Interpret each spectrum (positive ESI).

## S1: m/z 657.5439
135.1156	3
147.1161	6	C11H15+
149.1319	3
159.1162	3
175.1468	6	C13H19+
201.1610	6
215.1829	5
243.2117	4	C18H27+
247.1669	3
261.1822	5
265.2543	5
275.2018	3
283.2622	30	C18H35O2+
284.2662	7
357.2776	100	C24H37O2+
358.2800	23
359.2846	4
401.2290	3
Identity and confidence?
C42H73O5+; most likely C42H72O5 as [M+H]+. No structure assigned. Class: Steroids and steroid derivatives. Retention time: 521 s.
Structure candidates for C42H72O5 [M+H]+, most likely first: CCCCCCCCC=CCCCCCCCC(=O)OC1CCC2(C)C(CCC3C2CC(O)C2(C)C(C(C)CCC(=O)O)CCC32)C1 30% | CCCCCCCCC=CCCCCCCCC(=O)OC1CCC2(C)C(C1)CC(O)C1C2CCC2(C)C(C(C)CCC(=O)O)CCC12 (in silico) 7% | not listed 63%

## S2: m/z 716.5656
87.0434	6	C4H7O2+
175.1372	6
252.2682	14	C17H34N+
264.2685	100	C18H34N+
265.2710	12
282.2774	7	C18H36NO+
412.2805	6
414.3007	38
415.3044	16
506.4962	8
518.4955	28	C34H64NO2+
519.4986	8
536.5020	50	C34H66NO3+
537.5065	12
698.5574	70	C40H76NO8+
699.5632	23
713.4988	5
713.9785	5
Which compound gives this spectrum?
C40H78NO9+; most likely C40H77NO9 as [M+H]+. No structure assigned. Class: Sphingolipids. Retention time: 529 s.

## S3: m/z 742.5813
87.0425	6
99.0807	10	C6H11O+
115.0740	4
117.0920	20
175.1320	11	C9H19O3+
233.1727	10
250.2501	17
262.2535	100	C18H32N+
263.2549	16
280.2621	10	C18H34NO+
300.2831	4
544.5115	19
545.5117	11	C33H69O5+
562.5236	46
563.5182	14	C40H67O+
724.5704	44	C42H78NO8+
725.5793	21	C42H79NO8+•
726.5789	7
Best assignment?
C42H80NO9+; most likely C42H79NO9 as [M+H]+. No structure assigned. Class: Sphingolipids. Retention time: 546 s.

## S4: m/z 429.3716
81.0725	2
85.0980	3
137.0984	4
163.1123	10	C11H15O+
165.0909	52	C10H13O2+
166.0941	4
177.0930	4
191.1101	4
205.1186	6
215.1407	4
219.1415	3
220.1440	3
233.1499	5
275.1997	4	C18H27O2+
289.2135	3
331.2585	3
427.3035	18
429.3734	100	C29H49O2+ (precursor)
Annotation?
The ion is C29H49O2+. Retention time: 552 s.

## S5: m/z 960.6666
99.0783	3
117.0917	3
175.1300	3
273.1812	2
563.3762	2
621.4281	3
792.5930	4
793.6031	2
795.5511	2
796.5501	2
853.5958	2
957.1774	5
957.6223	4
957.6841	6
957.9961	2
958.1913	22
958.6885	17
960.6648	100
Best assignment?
Unassigned. Retention time: 581 s.

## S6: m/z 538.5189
236.2426	2
252.2680	15	C17H34N+
253.2719	5
263.9682	2
264.2677	100	C18H34N+
265.2715	26
282.2811	30
283.2812	9
299.3120	3
490.5067	2
502.4994	7	C34H64NO+
520.4615	2
520.5079	45	C34H66NO2+
521.5081	18
522.4523	2
522.5189	4
536.6227	3
What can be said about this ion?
ceramide; Cer 18:1;O2/16:0; C34H67NO3; [M+H]+. Double-bond positions are not determined. Retention time: 594 s.

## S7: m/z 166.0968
83.0636	2
124.0859	87	C6H10N3+
125.0715	12	C6H9N2O+
148.0752	3
166.0968	100	C8H12N3O+ (precursor)
Which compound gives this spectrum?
C8H12N3O+; most likely C8H11N3O as [M+H]+. No structure assigned. Class: Organonitrogen compounds. Retention time: 661 s.
Structure candidates for C8H11N3O [M+H]+, most likely first: N-(4,6-dimethylpyrimidin-2-yl)acetamide, CC(=O)Nc1nc(C)cc(C)n1 5% | N-(2,5-dimethylpyrimidin-4-yl)acetamide, CC(=O)Nc1nc(C)ncc1C (in silico) 5% | not listed 90%

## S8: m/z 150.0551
77.0401	8
105.0333	100	C7H5O+
106.0367	16
126.9695	7
128.0159	6
139.0328	7
140.9548	6
What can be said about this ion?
The ion is C8H8NO2+. Retention time: 721 s.

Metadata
Organism: Homo sapiens
Mass spectrometer: maXis
This injection: material: feces
Title: Danone fermentation study
